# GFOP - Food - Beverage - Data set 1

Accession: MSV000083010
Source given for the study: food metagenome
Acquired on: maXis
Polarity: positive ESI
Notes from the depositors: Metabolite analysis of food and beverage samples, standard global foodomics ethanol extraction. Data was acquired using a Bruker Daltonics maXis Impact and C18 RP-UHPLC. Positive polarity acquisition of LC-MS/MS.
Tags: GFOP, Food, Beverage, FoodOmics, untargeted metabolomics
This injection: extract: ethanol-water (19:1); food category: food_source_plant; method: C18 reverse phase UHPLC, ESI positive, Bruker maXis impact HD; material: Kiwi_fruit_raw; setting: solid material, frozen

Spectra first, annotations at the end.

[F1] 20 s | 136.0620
136.0618 44.5 <precursor>
120.0394 7.2
119.0352 100.0 <C5H3N4+ (NH3 lost)>
109.0506 3.6
94.0410 8.4 <C4H4N3+ (CH2N2 lost)>
92.0256 13.8 <C4H2N3+ (CH4N2 lost)>
68.9983 3.6
[F2] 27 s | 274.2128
274.2150 3.1 <precursor>
161.1288 22.7 <C7H17N2O2+>
145.1051 6.3
144.1020 100.0 <C7H14NO2+>
129.1029 13.2
86.0977 20.7 <C5H12N+>
84.0820 50.8 <C5H10N+>
[F3] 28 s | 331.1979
203.1041 18.4 <C8H15N2O4+>
161.1286 22.2 <C7H17N2O2+>
157.1339 39.3 <C8H17N2O+>
147.0767 56.1 <C5H11N2O3+>
144.1028 29.8 <C7H14NO2+>
143.0339 24.0 <C6H7O4+>
130.0502 100.0 <C5H8NO3+>
129.1026 21.5
86.0976 66.7 <C5H12N+>
84.0815 23.5 <C5H10N+>
[F4] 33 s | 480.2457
480.2455 36.9
294.1819 36.0 <C15H24N3O3+>
187.0714 15.9 <C7H11N2O4+>
173.1288 11.0 <C8H17N2O2+>
159.0768 38.4 <C6H11N2O3+>
147.1128 46.4 <C6H15N2O2+>
130.0864 29.5 <C6H12NO2+>
129.1024 25.4
121.0848 11.5
120.0813 100.0
[F5] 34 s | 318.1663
215.1398 36.8 <C10H19N2O3+>
197.1283 56.8 <C10H17N2O2+>
183.1131 29.2 <C9H15N2O2+>
173.1288 19.0 <C8H17N2O2+>
144.0652 21.9 <C6H10NO3+>
143.1177 27.4 <C7H15N2O+>
129.1027 17.3
102.0557 34.4 <C4H8NO2+>
86.0977 100.0 <C5H12N+>
84.0457 43.7 <C4H6NO+>
[F6] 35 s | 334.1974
215.1389 37.1 <C10H19N2O3+>
197.1293 35.5 <C10H17N2O2+>
187.1442 100.0 <C9H19N2O2+>
159.1131 23.5 <C7H15N2O2+>
143.1179 19.0 <C7H15N2O+>
142.1228 16.9 <C8H16NO+>
129.0663 18.8 <C5H9N2O2+>
102.0551 18.0 <C4H8NO2+>
86.0979 73.6
84.0454 17.7 <C4H6NO+>
[F7] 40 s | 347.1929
189.1236 23.5 <C8H17N2O3+>
185.1291 4.4 <C9H17N2O2+>
173.1289 9.4 <C8H17N2O2+>
159.0765 23.0 <C6H11N2O3+>
157.1339 20.6 <C8H17N2O+>
144.0658 5.5 <C6H10NO3+>
132.0844 3.8
131.0816 100.0 <C5H11N2O2+>
87.0566 5.1 <C3H7N2O+>
86.0976 52.5 <C5H12N+>
[F8] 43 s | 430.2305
343.1972 9.6 <C15H27N4O5+ (C3H5NO2 lost)>
284.1608 8.4 <C13H22N3O4+>
246.1450 9.2 <C10H20N3O4+>
217.0833 12.1 <C8H13N2O5+>
197.1286 13.3 <C10H17N2O2+>
185.0925 69.4 <C8H13N2O3+>
169.1339 40.8 <C9H17N2O+>
157.0974 100.0 <C7H13N2O2+>
147.0767 39.4 <C5H11N2O3+>
70.0669 15.8
[F9] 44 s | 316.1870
203.1034 100.0 <C8H15N2O4+>
186.1241 32.4 <C8H16N3O2+>
171.1490 14.9 <C9H19N2O+>
170.0936 18.8 <C7H12N3O2+>
169.0975 14.6 <C8H13N2O2+>
141.1024 44.3 <C7H13N2O+>
127.0865 28.4 <C6H11N2O+>
110.0723 33.7 <C5H8N3+>
86.0973 22.8 <C5H12N+>
70.0667 22.7
[F10] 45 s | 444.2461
427.2378 13.2
426.2354 56.5 <C19H32N5O6+ (H2O lost)>
219.1346 12.9 <C9H19N2O4+>
209.0930 48.3 <C10H13N2O3+>
208.1086 100.0 <C10H14N3O2+>
197.1289 13.5 <C10H17N2O2+>
181.0978 69.9 <C9H13N2O2+>
180.1137 46.6 <C9H14N3O+>
169.1341 24.7 <C9H17N2O+>
120.0666 13.0
[F11] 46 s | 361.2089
201.1243 25.7 <C9H17N2O3+>
183.1146 24.6 <C9H15N2O2+>
173.0932 29.4 <C7H13N2O3+>
171.1124 18.8 <C8H15N2O2+>
145.0968 32.3 <C6H13N2O2+>
143.1185 100.0 <C7H15N2O+>
129.1036 25.6
120.0665 23.1
86.0978 56.9
84.0825 15.9
[F12] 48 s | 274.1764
203.1394 4.9 <C9H19N2O3+ (C3H5NO lost)>
171.1130 5.3 <C8H15N2O2+>
144.1200 5.3
143.1181 100.0 <C7H15N2O+>
129.1027 18.6
104.0710 7.3 <C4H10NO2+>
86.0977 4.3 <C5H12N+>
84.0813 6.8 <C5H10N+>
72.0824 49.5
[F13] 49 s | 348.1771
217.1381 8.8
172.1150 14.9
162.0767 34.4 <C6H12NO4+>
160.1157 6.2
159.1128 100.0 <C7H15N2O2+>
144.0653 36.3 <C6H10NO3+>
114.0918 12.6 <C6H12NO+>
102.0560 9.2 <C4H8NO2+>
84.0460 9.5
72.0824 11.1
[F14] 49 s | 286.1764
174.0953 9.3
173.0922 100.0 <C7H13N2O3+>
158.1176 20.0 <C8H16NO2+>
131.0829 7.0 <C5H11N2O2+>
129.1033 21.1
120.0816 7.6
86.0974 13.4 <C5H12N+>
84.0819 19.8 <C5H10N+>
72.0826 6.2
70.0667 27.1
[F15] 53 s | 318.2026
201.1226 6.1
174.1317 7.9
173.1286 100.0 <C8H17N2O2+>
141.0661 4.8 <C6H9N2O2+>
129.1035 9.4
128.1072 26.5 <C7H14NO+>
110.0967 5.3 <C7H12N+>
101.0715 11.0 <C4H9N2O+>
74.0612 4.8 <C3H8NO+>
72.0825 9.2
[F16] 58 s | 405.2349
233.1502 10.1 <C10H21N2O4+>
215.1395 6.2 <C10H19N2O3+>
173.0921 66.7 <C7H13N2O3+>
146.1007 6.3
145.0974 100.0 <C6H13N2O2+>
143.1180 7.8 <C7H15N2O+>
134.0813 37.1 <C5H12NO3+>
116.0707 6.5 <C5H10NO2+>
101.0719 7.2 <C4H9N2O+>
72.0826 6.1
[F17] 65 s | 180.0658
180.0650 18.8 <precursor>
152.0688 3.5
135.0665 11.2
134.0604 100.0 <C8H8NO+ (CH2O2 lost)>
133.0532 13.9 <C8H7NO+•>
117.0576 7.6
106.0658 38.4 <C7H8N+ (C2H2O3 lost)>
[F18] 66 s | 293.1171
227.1026 34.3 <C10H15N2O4+ (CH6OS lost)>
167.0813 100.0 <C8H11N2O2+>
164.0746 51.1 <C6H14NO2S+>
147.0474 67.1 <C6H11O2S+>
144.0656 49.3 <C6H10NO3+>
129.1033 30.6
120.0799 29.4
104.0538 60.9 <C4H10NS+>
102.0557 26.5 <C4H8NO2+>
84.0458 64.2
[F19] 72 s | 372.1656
354.1555 40.5 <C17H24NO7+ (H2O lost)>
336.1446 100.0 <C17H22NO6+ (2 H2O lost)>
280.1176 73.1 <C14H18NO5+ (C3H8O3 lost)>
193.0863 56.6 <C11H13O3+>
183.1490 31.4
169.0965 52.0
151.0754 80.1 <C9H11O2+>
148.0750 36.3
141.1025 67.4
136.0757 84.9
[F20] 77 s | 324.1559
306.1455 18.9 <C15H20N3O4+ (H2O lost)>
247.1096 15.4 <C13H15N2O3+ (C2H7NO2 lost)>
196.0972 18.1 <C10H14NO3+>
179.0704 23.2 <C10H11O3+>
166.0865 11.0 <C9H12NO2+>
144.0809 11.7 <C10H10N+>
137.0603 23.1 <C8H9O2+>
136.0760 100.0
120.0808 14.2
84.0458 13.0

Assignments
F1 (136.0620): Ion formula C5H6N5+; adduct and structure open. Confidence 1.00.
F2 (274.2128): Ion C13H28N3O3+, likely [M+H]+ of C13H27N3O3; structure open. Likely class: Carboxylic acids and derivatives. Confidence 0.95.
F3 (331.1979): Ion C14H27N4O5+, likely [M+H]+ of C14H26N4O5; structure open.
Possible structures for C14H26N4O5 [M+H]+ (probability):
  Ala-Leu-Gln, CC(C)CC(NC(=O)C(C)N)C(=O)NC(CCC(N)=O)C(=O)O (24%)
  Ala-Ile-Gln, CCC(C)C(NC(=O)C(C)N)C(=O)NC(CCC(N)=O)C(=O)O (11%)
  something else (65%)
F4 (480.2457): Ion C22H34N5O7+, likely [M+H]+ of C22H33N5O7; structure open. Confidence 0.95.
F5 (318.1663): Ion C13H24N3O6+, likely [M+H]+ of C13H23N3O6; structure open. Confidence 0.99.
F6 (334.1974): Ion C14H28N3O6+, likely [M+H]+ of C14H27N3O6; structure open. Confidence 0.94.
Possible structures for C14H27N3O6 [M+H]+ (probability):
  Leu-Thr-Thr, CC(C)CC(N)C(=O)NC(C(=O)NC(C(=O)O)C(C)O)C(C)O (14%)
  Ile-Thr-Thr, CCC(C)C(N)C(=O)NC(C(=O)NC(C(=O)O)C(C)O)C(C)O (9%)
  something else (77%)
F7 (347.1929): Ion C14H27N4O6+, likely [M+H]+ of C14H26N4O6; structure open. Confidence 0.98.
F8 (430.2305): Ion C18H32N5O7+, likely [M+H]+ of C18H31N5O7; structure open.
Possible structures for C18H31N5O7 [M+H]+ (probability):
  CC(C)C(NC(=O)C1CCCN1C(=O)C(N)CO)C(=O)NC(CCC(N)=O)C(=O)O (in silico) (19%)
  something else (81%)
F9 (316.1870): Ion C14H26N3O5+, likely [M+H]+ of C14H25N3O5; structure open. Confidence 0.97.
Possible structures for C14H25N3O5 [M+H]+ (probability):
  Leu-Ser-Pro, CC(C)CC(N)C(=O)NC(CO)C(=O)N1CCCC1C(=O)O (5%)
  Leu-Pro-Ser, CC(C)CC(N)C(=O)N1CCCC1C(=O)NC(CO)C(=O)O (4%)
  Ile-Pro-Ser, CCC(C)C(N)C(=O)N1CCCC1C(=O)NC(CO)C(=O)O (4%)
  something else (87%)
F10 (444.2461): Ion C19H34N5O7+, likely [M+H]+ of C19H33N5O7; structure open. Confidence 1.00.
Possible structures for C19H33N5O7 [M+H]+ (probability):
  CC(C)C(NC(=O)C1CCCN1C(=O)C(N)CCC(N)=O)C(=O)NC(C(=O)O)C(C)O (in silico) (12%)
  something else (88%)
F11 (361.2089): Ion C15H29N4O6+, likely [M+H]+ of C15H28N4O6; structure open.
F12 (274.1764): Ion C12H24N3O4+, likely [M+H]+ of C12H23N3O4; structure open. Confidence 0.92.
F13 (348.1771): Ion C14H26N3O7+, likely [M+H]+ of C14H25N3O7; structure open. Confidence 0.94.
F14 (286.1764): Ion C13H24N3O4+, likely [M+H]+ of C13H23N3O4; structure open. Confidence 0.84.
Possible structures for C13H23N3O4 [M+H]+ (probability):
  Leu-Pro-Gly, CC(C)CC(N)C(=O)N1CCCC1C(=O)NCC(=O)O (31%)
  Ile-Pro-Gly, CCC(C)C(N)C(=O)N1CCCC1C(=O)NCC(=O)O (10%)
  CC(C)CC(N)C(=O)NCC(=O)N1CCCC1C(=O)O (4%)
  something else (55%)
F15 (318.2026): Ion C14H28N3O5+, likely [M+H]+ of C14H27N3O5; structure open. Likely class: Polypeptides. Confidence 0.95.
Possible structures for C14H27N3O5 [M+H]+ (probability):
  Thr-Val-Val, CC(C)C(NC(=O)C(NC(=O)C(N)C(C)O)C(C)C)C(=O)O (15%)
  Ser-Leu-Val, CC(C)CC(NC(=O)C(N)CO)C(=O)NC(C(=O)O)C(C)C (3%)
  something else (82%)
F16 (405.2349): Ion C17H33N4O7+, likely [M+H]+ of C17H32N4O7; structure open. Confidence 0.99.
F17 (180.0658): Ion C9H10NO3+, likely [M+H]+ of C9H9NO3; structure open.
F18 (293.1171): Ion C11H21N2O5S+, likely [M+H]+ of C11H20N2O5S; structure open. Confidence 0.98.
Possible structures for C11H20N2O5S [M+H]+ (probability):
  COC(=O)C(CCSC)NC(=O)C(N)CCC(=O)O (in silico) (13%)
  COC(=O)C(CCSC)NC(=O)CCC(N)C(=O)O (in silico) (6%)
  something else (81%)
F19 (372.1656): Ion C17H26NO8+, likely [M+H]+ of C17H25NO8; structure open.
F20 (324.1559): Ion C15H22N3O5+, likely [M+H]+ of C15H21N3O5; structure open.
Possible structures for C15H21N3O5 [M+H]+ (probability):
  COC(=O)C(Cc1ccc(O)cc1)NC(=O)C(N)CCC(N)=O (in silico) (22%)
  something else (78%)
